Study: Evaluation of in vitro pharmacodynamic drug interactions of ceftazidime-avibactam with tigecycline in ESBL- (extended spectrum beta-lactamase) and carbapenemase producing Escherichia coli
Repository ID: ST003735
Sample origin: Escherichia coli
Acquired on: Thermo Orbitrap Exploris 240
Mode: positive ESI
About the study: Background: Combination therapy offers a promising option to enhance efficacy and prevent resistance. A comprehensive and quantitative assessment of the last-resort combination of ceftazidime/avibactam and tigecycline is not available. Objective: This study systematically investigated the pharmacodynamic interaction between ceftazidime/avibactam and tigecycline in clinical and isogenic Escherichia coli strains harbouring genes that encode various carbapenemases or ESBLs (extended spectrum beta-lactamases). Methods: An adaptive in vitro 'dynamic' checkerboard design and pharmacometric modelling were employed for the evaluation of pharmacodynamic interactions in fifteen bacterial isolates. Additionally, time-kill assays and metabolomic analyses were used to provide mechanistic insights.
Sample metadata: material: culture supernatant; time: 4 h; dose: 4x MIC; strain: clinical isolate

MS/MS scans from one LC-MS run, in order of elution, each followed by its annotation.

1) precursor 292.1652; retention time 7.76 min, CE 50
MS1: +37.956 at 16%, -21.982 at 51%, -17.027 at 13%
(85.040 100) <C3H5N2O+>
(107.049 98) <C7H7O+>
(275.139 83) <C15H19N2O3+ loss of NH3>
(84.081 61) <C5H10N+>
(136.076 47) <C8H10NO+>
(292.166 28) <C15H22N3O3+ (precursor)>
(112.076 24) <C6H10NO+>
(222.937 18)
Result: Likely formula C15H21N3O3 ([M+H]+, ion C15H22N3O3+). Class: Carboxylic acids and derivatives. Confidence 0.88.

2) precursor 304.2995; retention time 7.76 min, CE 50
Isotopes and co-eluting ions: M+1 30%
(91.054 100) <C7H7+>
(58.065 34) <C3H8N+>
(304.299 30) <C21H38N+ (precursor)>
(212.238 22) <C14H30N+ loss of C7H8>
(84.081 9) <C5H10N+>
(70.065 5) <C4H8N+>
(86.096 5) <C5H12N+>
(87.100 4)
(179.923 4)
(207.106 3)
(129.135 3)
(81.078 3)
Result: Composition C21H38N+; not identified further. Confidence 1.00.

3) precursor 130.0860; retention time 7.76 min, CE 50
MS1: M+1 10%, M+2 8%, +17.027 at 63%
(84.081 100) <C5H10N+ loss of CH2O2>
(84.044 49) <C4H6NO+ loss of C2H6O>
(130.086 15) <C6H12NO2+ (precursor)>
(56.049 8) <C3H6N+ loss of C3H6O2>
(70.065 4)
(113.865 4)
(105.134 3)
(102.909 3)
Result: Composition C6H12NO2+; not identified further. Confidence 1.00.

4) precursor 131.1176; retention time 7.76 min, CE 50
(86.096 100) <C5H12N+ loss of CH3NO>
(103.054 49)
(69.070 45) <C5H9+ loss of CH6N2O>
(114.091 43) <C6H12NO+ loss of NH3>
(58.029 20) <C2H4NO+ loss of C4H11N>
(85.084 17)
(131.117 13) <C6H15N2O+ (precursor)>
(72.081 13) <C4H10N+ loss of C2H5NO>
(48.979 12)
(46.029 12) <CH4NO+ loss of C5H11N>
Result: Likely formula C6H14N2O ([M+H]+, ion C6H15N2O+). Confidence 0.97.
Structure candidates for C6H14N2O [M+H]+, most likely first: N-(5-aminopentyl)formamide, NCCCCCNC=O (45%); not listed (55%)

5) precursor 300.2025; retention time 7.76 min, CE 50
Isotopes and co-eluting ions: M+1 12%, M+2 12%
(98.096 100) <C6H12N+>
(70.065 46) <C4H8N+>
(300.203 25) <C13H26N5O3+ (precursor)>
(72.081 23) <C4H10N+>
(55.054 19) <C4H7+>
(81.070 11) <C6H9+>
(158.093 8) <C6H12N3O2+>
(142.086 6) <C7H12NO2+>
(141.102 6) <C7H13N2O+>
(112.087 5) <C5H10N3+>
(175.118 5) <C6H15N4O2+>
(239.149 5) <C11H19N4O2+ loss of C2H7NO>
(60.056 5)
(138.066 4) <C6H8N3O+>
(283.177 4)
Result: Likely formula C13H25N5O3 ([M+H]+, ion C13H26N5O3+). Class: Carboxylic acids and derivatives. Confidence 0.85.

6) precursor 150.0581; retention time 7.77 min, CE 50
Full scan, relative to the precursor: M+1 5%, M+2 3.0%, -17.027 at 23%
(56.049 100) <C3H6N+ loss of C2H6O2S>
(61.011 80) <C2H5S+ loss of C3H7NO2>
(104.053 39) <C4H10NS+ loss of CH2O2>
(133.032 23) <C5H9O2S+ loss of NH3>
(102.055 13) <C4H8NO2+ loss of CH4S>
(87.026 11) <C4H7S+ loss of CH5NO2>
(74.024 7) <C2H4NO2+ loss of C3H8S>
(85.029 4) <C4H5O2+ loss of CH7NS>
(74.060 3) <C3H8NO+ loss of C2H4OS>
(101.889 2)
(150.058 2) <C5H12NO2S+ (precursor)>
Result: Level 2: Methionine | C5H11NO2S | [M+H]+ | CSCCC(N)C(=O)O

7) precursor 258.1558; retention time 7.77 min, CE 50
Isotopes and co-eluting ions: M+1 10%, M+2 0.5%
(155.081 100) <C7H11N2O2+>
(199.108 96) <C9H15N2O3+ loss of CH5N3>
(98.060 72) <C5H8NO+>
(258.156 52) <C10H20N5O3+ (precursor)>
(125.071 40) <C6H9N2O+>
(214.130 34) <C8H16N5O2+ loss of C2H4O>
(181.097 30) <C9H13N2O2+ loss of CH7N3O>
(71.049 26) <C4H7O+>
(127.086 22) <C6H11N2O+>
(70.065 17) <C4H8N+>
(197.103 15) <C8H13N4O2+ loss of C2H7NO>
(153.102 12) <C8H13N2O+>
(60.056 10)
(241.129 10) <C10H17N4O3+ loss of NH3>
(85.040 8) <C3H5N2O+>
(113.071 6) <C5H9N2O+>
(56.049 5) <C3H6N+>
(171.113 4) <C8H15N2O2+ loss of C2H5N3O>
Result: Likely formula C10H19N5O3 ([M+H]+, ion C10H20N5O3+). Confidence 0.98.
Structure candidates for C10H19N5O3 [M+H]+, most likely first: CC(O)C1NC(=O)C(CCCNC(=N)N)NC1=O (in silico) (22%); not listed (78%)

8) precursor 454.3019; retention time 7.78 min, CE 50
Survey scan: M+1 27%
(70.065 100) <C4H8N+>
(244.165 22) <C11H22N3O3+>
(84.081 18) <C5H10N+>
(129.102 10) <C6H13N2O+>
(147.113 10) <C6H15N2O2+>
(183.149 8) <C10H19N2O+>
(215.139 7) <C10H19N2O3+>
(130.087 6) <C6H12NO2+>
(86.096 6) <C5H12N+>
(244.133 3)
(226.155 3)
Result: Composition C22H40N5O5+; not identified further. Class: Polypeptides. Confidence 1.00.
